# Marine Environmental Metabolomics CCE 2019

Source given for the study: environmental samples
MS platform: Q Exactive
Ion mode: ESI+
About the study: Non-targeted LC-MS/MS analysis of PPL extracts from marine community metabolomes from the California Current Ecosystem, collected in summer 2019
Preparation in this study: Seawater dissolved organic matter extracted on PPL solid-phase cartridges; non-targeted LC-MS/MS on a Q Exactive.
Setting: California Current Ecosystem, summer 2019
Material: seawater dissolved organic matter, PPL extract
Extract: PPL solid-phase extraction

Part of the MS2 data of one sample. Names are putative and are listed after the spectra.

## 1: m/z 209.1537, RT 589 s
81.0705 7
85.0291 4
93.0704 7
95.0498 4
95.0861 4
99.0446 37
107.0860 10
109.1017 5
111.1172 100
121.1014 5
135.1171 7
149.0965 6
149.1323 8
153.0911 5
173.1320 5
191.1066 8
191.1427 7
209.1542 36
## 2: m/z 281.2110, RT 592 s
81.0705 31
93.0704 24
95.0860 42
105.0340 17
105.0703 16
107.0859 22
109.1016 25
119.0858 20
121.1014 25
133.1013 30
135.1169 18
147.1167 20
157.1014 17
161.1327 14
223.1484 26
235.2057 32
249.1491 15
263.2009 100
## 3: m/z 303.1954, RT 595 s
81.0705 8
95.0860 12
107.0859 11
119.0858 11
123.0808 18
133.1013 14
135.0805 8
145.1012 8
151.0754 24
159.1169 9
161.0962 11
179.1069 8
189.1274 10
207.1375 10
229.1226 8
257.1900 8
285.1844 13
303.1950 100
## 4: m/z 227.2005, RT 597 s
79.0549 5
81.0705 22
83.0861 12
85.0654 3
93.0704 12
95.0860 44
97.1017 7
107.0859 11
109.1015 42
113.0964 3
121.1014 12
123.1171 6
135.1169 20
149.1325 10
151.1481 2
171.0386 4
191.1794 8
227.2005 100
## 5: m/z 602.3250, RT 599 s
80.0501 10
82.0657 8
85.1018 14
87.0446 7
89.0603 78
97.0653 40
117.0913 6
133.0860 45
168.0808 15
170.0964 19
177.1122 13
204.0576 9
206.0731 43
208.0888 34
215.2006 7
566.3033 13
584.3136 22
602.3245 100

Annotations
1 (209.1537): Composition C13H21O2+; not identified further.
Peak assignments: 209.1542 = precursor | 191.1427 = C13H19O+ (H2O lost) | 173.1320 = C13H17+ (2 H2O lost) | 153.0911 = C9H13O2+ (C4H8 lost) | 149.1323 = C11H17+ (C2H4O2 lost) | 149.0965 = C10H13O+ (C3H8O lost) | 135.1171 = C10H15+ (C3H6O2 lost) | 111.1172 = C8H15+ (C5H6O2 lost) | 109.1017 = C8H13+ | 107.0860 = C8H11+ | 99.0446 = C5H7O2+ | 93.0704 = C7H9+ | 85.0291 = C4H5O2+ | 81.0705 = C6H9+
2 (281.2110): Composition C17H29O3+; not identified further.
Peak assignments: 263.2009 = C17H27O2+ (H2O lost) | 235.2057 = C16H27O+ (CH2O2 lost) | 161.1327 = C12H17+ | 147.1167 = C11H15+ | 135.1169 = C10H15+ | 119.0858 = C9H11+ | 109.1016 = C8H13+ | 107.0859 = C8H11+ | 105.0703 = C8H9+ | 105.0340 = C7H5O+ | 95.0860 = C7H11+ | 93.0704 = C7H9+ | 81.0705 = C6H9+
3 (303.1954): Composition C19H27O3+; not identified further.
Peak assignments: 303.1950 = precursor | 257.1900 = C18H25O+ (CH2O2 lost) | 229.1226 = C15H17O2+ (C4H10O lost) | 189.1274 = C13H17O+ | 179.1069 = C11H15O2+ | 161.0962 = C11H13O+ | 159.1169 = C12H15+ | 151.0754 = C9H11O2+ | 135.0805 = C9H11O+ | 123.0808 = C8H11O+ | 119.0858 = C9H11+ | 107.0859 = C8H11+ | 95.0860 = C7H11+ | 81.0705 = C6H9+
4 (227.2005): Composition C14H27O2+; not identified further.
Peak assignments: 227.2005 = precursor | 191.1794 = C14H23+ (2 H2O lost) | 151.1481 = C11H19+ (C3H8O2 lost) | 149.1325 = C11H17+ (C3H10O2 lost) | 123.1171 = C9H15+ | 113.0964 = C7H13O+ | 109.1015 = C8H13+ | 107.0859 = C8H11+ | 97.1017 = C7H13+ | 95.0860 = C7H11+ | 93.0704 = C7H9+ | 85.0654 = C5H9O+ | 83.0861 = C6H11+ | 81.0705 = C6H9+ | 79.0549 = C6H7+
5 (602.3250): C33H49NO7P+ fits the precursor and fragments; [M+H]+ of C33H48NO7P. Structure not assigned.
Peak assignments: 602.3245 = precursor | 584.3136 = C33H47NO6P+ (H2O lost) | 566.3033 = C33H45NO5P+ (2 H2O lost) | 215.2006 = C13H27O2+ | 170.0964 = C12H12N+ | 168.0808 = C12H10N+ | 117.0913 = C6H13O2+ | 97.0653 = C6H9O+ | 87.0446 = C4H7O2+ | 85.1018 = C6H13+ | 82.0657 = C5H8N+ | 80.0501 = C5H6N+
